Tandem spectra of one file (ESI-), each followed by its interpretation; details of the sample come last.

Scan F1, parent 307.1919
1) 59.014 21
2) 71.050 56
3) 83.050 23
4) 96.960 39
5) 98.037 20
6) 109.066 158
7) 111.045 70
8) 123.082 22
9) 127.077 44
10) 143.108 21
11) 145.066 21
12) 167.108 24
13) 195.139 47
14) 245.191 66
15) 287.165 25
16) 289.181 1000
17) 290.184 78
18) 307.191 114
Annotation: Ion formula C18H27O4-; adduct and structure open. CE 27.5.
Fragment ions: 71.050: C4H7O- | 109.066: C7H9O- (C11H18O3 lost) | 111.045: C6H7O2- (C12H20O2 lost) | 127.077: C7H11O2- (C11H16O2 lost) | 195.139: C12H19O2- (C6H8O2 lost) | 245.191: C17H25O- (CH2O3 lost) | 289.181: C18H25O3- (H2O lost) | 307.191: C18H27O4- (precursor)

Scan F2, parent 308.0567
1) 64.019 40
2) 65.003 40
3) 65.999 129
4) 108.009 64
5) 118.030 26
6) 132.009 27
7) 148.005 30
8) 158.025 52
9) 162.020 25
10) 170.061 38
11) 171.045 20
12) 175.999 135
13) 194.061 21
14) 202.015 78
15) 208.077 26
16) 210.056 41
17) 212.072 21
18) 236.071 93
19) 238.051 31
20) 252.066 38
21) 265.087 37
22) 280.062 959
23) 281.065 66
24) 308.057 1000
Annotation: Ion C17H10NO5-, likely [M-H]- of C17H11NO5; structure open. CE 27.5.
Fragment ions: 64.019: C4H2N- | 65.003: C4HO- | 65.999: C3NO- | 210.056: C13H8NO2- (C4H2O3 lost) | 236.071: C15H10NO2- (C2O3 lost) | 280.062: C16H10NO4- (CO lost) | 308.057: C17H10NO5- (precursor)

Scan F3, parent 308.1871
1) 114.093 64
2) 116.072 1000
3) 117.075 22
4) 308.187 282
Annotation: Ion C17H26NO4-, likely [M-H]- of C17H27NO4; structure open. CE 27.5.
Possible structures for C17H27NO4 [M-H]- (probability): 0.16 CCC=CCC1C(=O)CCC1CC(=O)NC(C(=O)O)C(C)C (in silico) | 0.84 other
Fragment ions: 114.093: C6H12NO- (C11H14O3 lost) | 116.072: C5H10NO2- (C12H16O2 lost) | 308.187: C17H26NO4- (precursor)

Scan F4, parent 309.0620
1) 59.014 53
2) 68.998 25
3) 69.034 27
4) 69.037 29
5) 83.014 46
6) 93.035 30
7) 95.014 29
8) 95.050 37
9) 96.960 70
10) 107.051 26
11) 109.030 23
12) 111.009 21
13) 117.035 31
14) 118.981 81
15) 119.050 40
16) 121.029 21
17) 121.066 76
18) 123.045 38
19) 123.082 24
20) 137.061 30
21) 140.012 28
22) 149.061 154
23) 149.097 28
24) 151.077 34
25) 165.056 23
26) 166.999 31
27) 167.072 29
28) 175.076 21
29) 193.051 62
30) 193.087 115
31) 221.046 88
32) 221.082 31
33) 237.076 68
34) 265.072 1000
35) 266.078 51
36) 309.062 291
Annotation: Ion C14H13O8-, likely [M-H]- of C14H14O8; structure open. CE 27.5.
Fragment ions: 59.014: C2H3O2- | 83.014: C4H3O2- | 119.050: C8H7O- (C6H6O7 lost) | 121.066: C8H9O- (C6H4O7 lost) | 149.061: C9H9O2- (C5H4O6 lost) | 193.051: C10H9O4- (C4H4O4 lost) | 193.087: C11H13O3- (C3O5 lost) | 221.046: C11H9O5- (C3H4O3 lost) | 237.076: C12H13O5- (C2O3 lost) | 265.072: C13H13O6- (CO2 lost) | 309.062: C14H13O8- (precursor)

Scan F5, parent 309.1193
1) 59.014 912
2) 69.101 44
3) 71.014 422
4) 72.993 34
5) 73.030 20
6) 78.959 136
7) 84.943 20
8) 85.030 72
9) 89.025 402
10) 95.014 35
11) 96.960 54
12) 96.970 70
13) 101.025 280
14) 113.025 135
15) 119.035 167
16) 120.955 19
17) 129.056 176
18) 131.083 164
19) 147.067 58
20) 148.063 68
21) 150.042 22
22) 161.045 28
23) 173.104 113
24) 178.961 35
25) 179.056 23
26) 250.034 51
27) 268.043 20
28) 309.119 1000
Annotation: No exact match. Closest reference: Trehalose, OCC1OC(OC2OC(CO)C(O)C(O)C2O)C(O)C(O)C1O ([M-H]- 341.1089), shifted by -31.9898 (-O2). Ion C12H21O9-, neutral C12H22O9. Suggests two oxygens fewer. Treat the relationship as a lead only. CE 27.5.
Fragment ions: 59.014: C2H3O2- | 71.014: C3H3O2- | 72.993: C2HO3- | 73.030: C3H5O2- | 85.030: C4H5O2- | 89.025: C3H5O3- | 95.014: C5H3O2- | 101.025: C4H5O3- | 113.025: C5H5O3- (C7H16O6 lost) | 119.035: C4H7O4- (C8H14O5 lost) | 129.056: C6H9O3- (C6H12O6 lost) | 147.067: C6H11O4- (C6H10O5 lost) | 161.045: C6H9O5- (C6H12O4 lost) | 179.056: C6H11O6- (C6H10O3 lost) | 309.119: C12H21O9- (precursor)

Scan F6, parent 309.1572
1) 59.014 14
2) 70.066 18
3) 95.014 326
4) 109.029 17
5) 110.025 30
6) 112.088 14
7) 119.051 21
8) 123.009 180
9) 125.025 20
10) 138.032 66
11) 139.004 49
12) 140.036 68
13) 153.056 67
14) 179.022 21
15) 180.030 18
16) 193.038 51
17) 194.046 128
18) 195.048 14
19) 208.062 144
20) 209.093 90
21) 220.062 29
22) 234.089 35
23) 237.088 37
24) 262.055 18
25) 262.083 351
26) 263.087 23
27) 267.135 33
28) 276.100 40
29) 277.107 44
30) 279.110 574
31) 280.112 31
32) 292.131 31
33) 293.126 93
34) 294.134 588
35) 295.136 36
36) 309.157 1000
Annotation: Ion C14H21N4O4-, likely [M-H]- of C14H22N4O4; structure open. CE 27.5.
Fragment ions: 95.014: C5H3O2- | 110.025: C5H4NO2- (C9H17N3O2 lost) | 138.032: C7H6O3-• | 140.036: C6H6NO3- (C8H15N3O lost) | 153.056: C8H9O3- (C6H12N4O lost) | 194.046: C9H8NO4- (C5H13N3 lost) | 208.062: C10H10NO4- (C4H11N3 lost) | 209.093: C10H13N2O3- (C4H8N2O lost) | 220.062: C11H10NO4- (C3H11N3 lost) | 234.089: C11H12N3O3- (C3H9NO lost) | 237.088: C11H13N2O4- (C3H8N2 lost) | 267.135: C13H19N2O4- (CH2N2 lost) | 279.110: C12H15N4O4- (C2H6 lost) | 292.131: C14H18N3O4- (NH3 lost) | 293.126: C13H17N4O4- (CH4 lost) | 294.134: C13H18N4O4-• | 309.157: C14H21N4O4- (precursor)

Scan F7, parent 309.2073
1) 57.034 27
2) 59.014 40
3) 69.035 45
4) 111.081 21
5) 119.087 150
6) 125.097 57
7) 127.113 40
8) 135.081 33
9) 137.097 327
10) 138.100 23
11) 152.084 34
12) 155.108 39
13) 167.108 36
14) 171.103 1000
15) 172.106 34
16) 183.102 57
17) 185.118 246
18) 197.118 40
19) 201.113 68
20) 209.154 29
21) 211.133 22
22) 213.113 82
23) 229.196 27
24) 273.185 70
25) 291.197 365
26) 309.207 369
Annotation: Level 3: related to FA 18:2;O3, with -H2O (-18.0106 Da). Ion formula C18H29O4-. The scaffold is a hypothesis. CE 27.5.
Fragment ions: 59.014: C2H3O2- | 69.035: C4H5O- | 119.087: C9H11- (C9H18O4 lost) | 125.097: C8H13O- (C10H16O3 lost) | 135.081: C9H11O- (C9H18O3 lost) | 137.097: C9H13O- (C9H16O3 lost) | 155.108: C9H15O2- (C9H14O2 lost) | 167.108: C10H15O2- (C8H14O2 lost) | 171.103: C9H15O3- (C9H14O lost) | 183.102: C10H15O3- (C8H14O lost) | 185.118: C10H17O3- (C8H12O lost) | 201.113: C10H17O4- (C8H12 lost) | 213.113: C11H17O4- (C7H12 lost) | 291.197: C18H27O3- (H2O lost) | 309.207: C18H29O4- (precursor)

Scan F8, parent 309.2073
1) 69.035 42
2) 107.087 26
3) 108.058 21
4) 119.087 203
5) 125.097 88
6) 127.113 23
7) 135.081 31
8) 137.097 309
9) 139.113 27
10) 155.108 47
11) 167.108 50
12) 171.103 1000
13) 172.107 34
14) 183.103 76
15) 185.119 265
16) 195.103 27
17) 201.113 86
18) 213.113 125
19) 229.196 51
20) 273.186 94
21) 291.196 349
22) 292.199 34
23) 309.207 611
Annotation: Level 3: related to FA 18:2;O3, with -H2O (-18.0106 Da). Ion formula C18H29O4-. The link is tentative. CE 27.5.
Fragment ions: 69.035: C4H5O- | 107.087: C8H11- | 119.087: C9H11- (C9H18O4 lost) | 125.097: C8H13O- (C10H16O3 lost) | 135.081: C9H11O- (C9H18O3 lost) | 137.097: C9H13O- (C9H16O3 lost) | 155.108: C9H15O2- (C9H14O2 lost) | 167.108: C10H15O2- (C8H14O2 lost) | 171.103: C9H15O3- (C9H14O lost) | 183.103: C10H15O3- (C8H14O lost) | 185.119: C10H17O3- (C8H12O lost) | 195.103: C11H15O3- (C7H14O lost) | 201.113: C10H17O4- (C8H12 lost) | 213.113: C11H17O4- (C7H12 lost) | 273.186: C18H25O2- (2 H2O lost) | 291.196: C18H27O3- (H2O lost) | 309.207: C18H29O4- (precursor)

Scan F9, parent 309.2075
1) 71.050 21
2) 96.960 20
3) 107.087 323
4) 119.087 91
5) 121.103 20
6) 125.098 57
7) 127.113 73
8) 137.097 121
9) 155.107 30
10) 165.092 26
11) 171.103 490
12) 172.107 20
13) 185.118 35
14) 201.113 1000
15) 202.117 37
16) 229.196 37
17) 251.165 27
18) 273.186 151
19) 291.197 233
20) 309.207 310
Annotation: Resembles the [M-H]- spectrum of FA 18:1;O2 (m/z 313.2384); the precursor differs by -H4. Likely C18H30O4, observed as [M-H]-. The formula is firmer than the structure. CE 27.5.
Fragment ions: 125.098: C8H13O- (C10H16O3 lost) | 127.113: C8H15O- (C10H14O3 lost) | 155.107: C9H15O2- (C9H14O2 lost) | 165.092: C10H13O2- (C8H16O2 lost) | 171.103: C9H15O3- (C9H14O lost) | 201.113: C10H17O4- (C8H12 lost) | 273.186: C18H25O2- (2 H2O lost) | 291.197: C18H27O3- (H2O lost) | 309.207: C18H29O4- (precursor)

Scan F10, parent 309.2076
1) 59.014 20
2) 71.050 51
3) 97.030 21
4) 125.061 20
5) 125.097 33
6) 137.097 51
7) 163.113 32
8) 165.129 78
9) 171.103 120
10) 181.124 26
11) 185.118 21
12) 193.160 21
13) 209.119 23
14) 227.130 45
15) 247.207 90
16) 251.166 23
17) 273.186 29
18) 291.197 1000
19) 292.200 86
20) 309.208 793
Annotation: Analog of FA 18:2;O; mass difference +13.9793, +O -H2. Ion C18H29O4-, neutral C18H30O4. The scaffold is a hypothesis. CE 27.5.
Fragment ions: 125.097: C8H13O- (C10H16O3 lost) | 137.097: C9H13O- (C9H16O3 lost) | 171.103: C9H15O3- (C9H14O lost) | 185.118: C10H17O3- (C8H12O lost) | 209.119: C12H17O3- (C6H12O lost) | 247.207: C17H27O- (CH2O3 lost) | 273.186: C18H25O2- (2 H2O lost) | 291.197: C18H27O3- (H2O lost) | 309.208: C18H29O4- (precursor)

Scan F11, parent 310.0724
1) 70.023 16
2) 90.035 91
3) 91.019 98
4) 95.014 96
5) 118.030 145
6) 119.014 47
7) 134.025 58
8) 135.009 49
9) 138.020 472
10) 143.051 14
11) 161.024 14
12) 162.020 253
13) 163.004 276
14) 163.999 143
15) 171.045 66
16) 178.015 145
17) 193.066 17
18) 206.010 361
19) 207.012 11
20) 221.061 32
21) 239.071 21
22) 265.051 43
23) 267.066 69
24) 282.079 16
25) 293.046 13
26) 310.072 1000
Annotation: Ion C17H12NO5-, likely [M-H]- of C17H13NO5; structure open. CE 27.5.
Fragment ions: 90.035: C6H4N- | 95.014: C5H3O2- | 118.030: C7H4NO- (C10H8O4 lost) | 134.025: C7H4NO2- (C10H8O3 lost) | 138.020: C6H4NO3- (C11H8O2 lost) | 171.045: C11H7O2- (C6H5NO3 lost) | 221.061: C15H9O2- (C2H3NO3 lost) | 239.071: C15H11O3- (C2HNO2 lost) | 265.051: C16H9O4- (CH3NO lost) | 267.066: C16H11O4- (HNCO lost) | 310.072: C17H12NO5- (precursor)

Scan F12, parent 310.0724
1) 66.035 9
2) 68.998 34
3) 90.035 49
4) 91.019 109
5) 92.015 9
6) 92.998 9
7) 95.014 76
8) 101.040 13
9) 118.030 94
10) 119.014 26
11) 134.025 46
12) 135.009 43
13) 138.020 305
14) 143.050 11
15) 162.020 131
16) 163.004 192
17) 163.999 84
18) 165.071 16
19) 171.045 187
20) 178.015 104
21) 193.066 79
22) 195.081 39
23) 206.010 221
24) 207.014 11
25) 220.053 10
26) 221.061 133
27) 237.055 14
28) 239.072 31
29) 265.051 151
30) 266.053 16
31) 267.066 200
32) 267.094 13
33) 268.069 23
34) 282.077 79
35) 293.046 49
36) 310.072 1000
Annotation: Ion C17H12NO5-, likely [M-H]- of C17H13NO5; structure open. CE 27.5.
Fragment ions: 68.998: C3HO2- | 90.035: C6H4N- | 95.014: C5H3O2- | 101.040: C8H5- | 118.030: C7H4NO- (C10H8O4 lost) | 134.025: C7H4NO2- (C10H8O3 lost) | 138.020: C6H4NO3- (C11H8O2 lost) | 165.071: C13H9- (C4H3NO5 lost) | 171.045: C11H7O2- (C6H5NO3 lost) | 193.066: C14H9O- (C3H3NO4 lost) | 195.081: C14H11O- (C3HNO4 lost) | 221.061: C15H9O2- (C2H3NO3 lost) | 239.072: C15H11O3- (C2HNO2 lost) | 265.051: C16H9O4- (CH3NO lost) | 267.066: C16H11O4- (HNCO lost) | 282.077: C16H12NO4- (CO lost) | 293.046: C17H9O5- (NH3 lost) | 310.072: C17H12NO5- (precursor)

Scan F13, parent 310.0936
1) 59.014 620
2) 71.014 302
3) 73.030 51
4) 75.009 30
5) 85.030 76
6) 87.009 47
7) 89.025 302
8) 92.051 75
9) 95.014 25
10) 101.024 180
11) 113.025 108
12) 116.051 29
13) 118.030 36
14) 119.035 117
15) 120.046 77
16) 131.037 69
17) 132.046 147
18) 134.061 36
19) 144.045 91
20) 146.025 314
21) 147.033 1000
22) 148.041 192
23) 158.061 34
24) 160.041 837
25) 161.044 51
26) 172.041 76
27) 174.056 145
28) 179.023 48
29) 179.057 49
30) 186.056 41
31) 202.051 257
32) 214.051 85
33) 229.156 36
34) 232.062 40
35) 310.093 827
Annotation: Ion C14H16NO7-, likely [M-H]- of C14H17NO7; structure open. CE 27.5.
Fragment ions: 59.014: C2H3O2- | 71.014: C3H3O2- | 73.030: C3H5O2- | 85.030: C4H5O2- | 87.009: C3H3O3- | 89.025: C3H5O3- | 92.051: C6H6N- | 101.024: C4H5O3- | 113.025: C5H5O3- (C9H11NO4 lost) | 119.035: C4H7O4- (C10H9NO3 lost) | 120.046: C7H6NO- (C7H10O6 lost) | 132.046: C8H6NO- (C6H10O6 lost) | 144.045: C9H6NO- (C5H10O6 lost) | 147.033: C8H5NO2-• | 148.041: C8H6NO2- (C6H10O5 lost) | 160.041: C9H6NO2- (C5H10O5 lost) | 172.041: C10H6NO2- (C4H10O5 lost) | 174.056: C10H8NO2- (C4H8O5 lost) | 179.057: C6H11O6- (C8H5NO lost) | 186.056: C11H8NO2- (C3H8O5 lost) | 202.051: C11H8NO3- (C3H8O4 lost) | 214.051: C12H8NO3- (C2H8O4 lost) | 232.062: C12H10NO4- (C2H6O3 lost) | 310.093: C14H16NO7- (precursor)

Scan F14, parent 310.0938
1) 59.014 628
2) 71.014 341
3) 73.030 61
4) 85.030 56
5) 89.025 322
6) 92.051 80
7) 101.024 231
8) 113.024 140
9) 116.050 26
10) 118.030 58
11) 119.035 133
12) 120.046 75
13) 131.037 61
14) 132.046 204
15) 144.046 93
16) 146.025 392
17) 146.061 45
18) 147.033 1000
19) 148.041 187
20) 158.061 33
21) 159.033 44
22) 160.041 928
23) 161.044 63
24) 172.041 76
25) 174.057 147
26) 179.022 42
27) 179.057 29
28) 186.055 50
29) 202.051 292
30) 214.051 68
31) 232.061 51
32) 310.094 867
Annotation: Ion C14H16NO7-, likely [M-H]- of C14H17NO7; structure open. CE 27.5.
Fragment ions: 59.014: C2H3O2- | 71.014: C3H3O2- | 73.030: C3H5O2- | 85.030: C4H5O2- | 89.025: C3H5O3- | 92.051: C6H6N- | 101.024: C4H5O3- | 113.024: C5H5O3- (C9H11NO4 lost) | 118.030: C7H4NO- (C7H12O6 lost) | 119.035: C4H7O4- (C10H9NO3 lost) | 120.046: C7H6NO- (C7H10O6 lost) | 132.046: C8H6NO- (C6H10O6 lost) | 144.046: C9H6NO- (C5H10O6 lost) | 146.061: C9H8NO- (C5H8O6 lost) | 147.033: C8H5NO2-• | 148.041: C8H6NO2- (C6H10O5 lost) | 160.041: C9H6NO2- (C5H10O5 lost) | 172.041: C10H6NO2- (C4H10O5 lost) | 174.057: C10H8NO2- (C4H8O5 lost) | 202.051: C11H8NO3- (C3H8O4 lost) | 214.051: C12H8NO3- (C2H8O4 lost) | 232.061: C12H10NO4- (C2H6O3 lost) | 310.094: C14H16NO7- (precursor)

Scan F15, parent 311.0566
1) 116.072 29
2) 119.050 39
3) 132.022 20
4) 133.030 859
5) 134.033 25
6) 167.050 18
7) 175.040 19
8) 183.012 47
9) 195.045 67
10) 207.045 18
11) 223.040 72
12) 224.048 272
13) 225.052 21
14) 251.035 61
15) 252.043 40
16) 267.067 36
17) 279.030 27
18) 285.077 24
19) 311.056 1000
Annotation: Ion C17H11O6-, likely [M-H]- of C17H12O6; structure open. CE 27.5.
Fragment ions: 133.030: C8H5O2- (C9H6O4 lost) | 195.045: C13H7O2- (C4H4O4 lost) | 224.048: C14H8O3-• | 267.067: C16H11O4- (CO2 lost) | 311.056: C17H11O6- (precursor)

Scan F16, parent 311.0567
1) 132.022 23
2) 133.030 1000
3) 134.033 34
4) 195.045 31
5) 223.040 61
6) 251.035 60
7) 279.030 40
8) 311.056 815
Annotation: Ion C17H11O6-, likely [M-H]- of C17H12O6; structure open. CE 27.5.
Fragment ions: 133.030: C8H5O2- (C9H6O4 lost) | 311.056: C17H11O6- (precursor)

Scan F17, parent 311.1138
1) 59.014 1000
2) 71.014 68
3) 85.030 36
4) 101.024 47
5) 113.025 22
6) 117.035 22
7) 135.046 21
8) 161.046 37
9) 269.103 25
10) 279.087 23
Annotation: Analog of Salidroside (OCC1OC(OCCc2ccc(O)cc2)C(O)C(O)C1O); mass difference +12.0000, +C. Formula C15H20O7, [M-H]-. Treat the relationship as a lead only. CE 27.5.
Fragment ions: 59.014: C2H3O2- | 71.014: C3H3O2- | 85.030: C4H5O2- | 101.024: C4H5O3- | 113.025: C5H5O3- (C10H14O4 lost)

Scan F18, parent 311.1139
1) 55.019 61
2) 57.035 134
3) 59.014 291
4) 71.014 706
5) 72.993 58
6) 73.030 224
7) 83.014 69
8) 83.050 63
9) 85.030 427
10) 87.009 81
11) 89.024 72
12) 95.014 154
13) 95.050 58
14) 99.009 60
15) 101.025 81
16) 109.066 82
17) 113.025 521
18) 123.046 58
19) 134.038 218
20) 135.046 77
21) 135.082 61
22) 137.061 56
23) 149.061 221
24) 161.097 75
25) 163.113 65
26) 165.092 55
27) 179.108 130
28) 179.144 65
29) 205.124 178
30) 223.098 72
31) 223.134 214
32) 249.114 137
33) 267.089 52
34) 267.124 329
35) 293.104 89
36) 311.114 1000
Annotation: Ion C15H19O7-, likely [M-H]- of C15H20O7; structure open. CE 27.5.
Fragment ions: 55.019: C3H3O- | 57.035: C3H5O- | 59.014: C2H3O2- | 71.014: C3H3O2- | 72.993: C2HO3- | 73.030: C3H5O2- | 83.014: C4H3O2- | 83.050: C5H7O- | 85.030: C4H5O2- | 87.009: C3H3O3- | 89.024: C3H5O3- | 95.014: C5H3O2- | 95.050: C6H7O- | 99.009: C4H3O3- | 101.025: C4H5O3- | 109.066: C7H9O- | 113.025: C5H5O3- (C10H14O4 lost) | 123.046: C7H7O2- (C8H12O5 lost) | 134.038: C8H6O2-• | 135.046: C8H7O2- (C7H12O5 lost) | 135.082: C9H11O- (C6H8O6 lost) | 137.061: C8H9O2- (C7H10O5 lost) | 149.061: C9H9O2- (C6H10O5 lost) | 161.097: C11H13O- (C4H6O6 lost) | 163.113: C11H15O- (C4H4O6 lost) | 165.092: C10H13O2- (C5H6O5 lost) | 179.108: C11H15O2- (C4H4O5 lost) | 179.144: C12H19O- (C3O6 lost) | 205.124: C13H17O2- (C2H2O5 lost) | 223.098: C12H15O4- (C3H4O3 lost) | 223.134: C13H19O3- (C2O4 lost) | 249.114: C14H17O4- (CH2O3 lost) | 267.089: C13H15O6- (C2H4O lost) | 267.124: C14H19O5- (CO2 lost) | 293.104: C15H17O6- (H2O lost) | 311.114: C15H19O7- (precursor)

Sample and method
Study organism: Scutellaria barbata
Mass spectrometer: Q Exactive
Data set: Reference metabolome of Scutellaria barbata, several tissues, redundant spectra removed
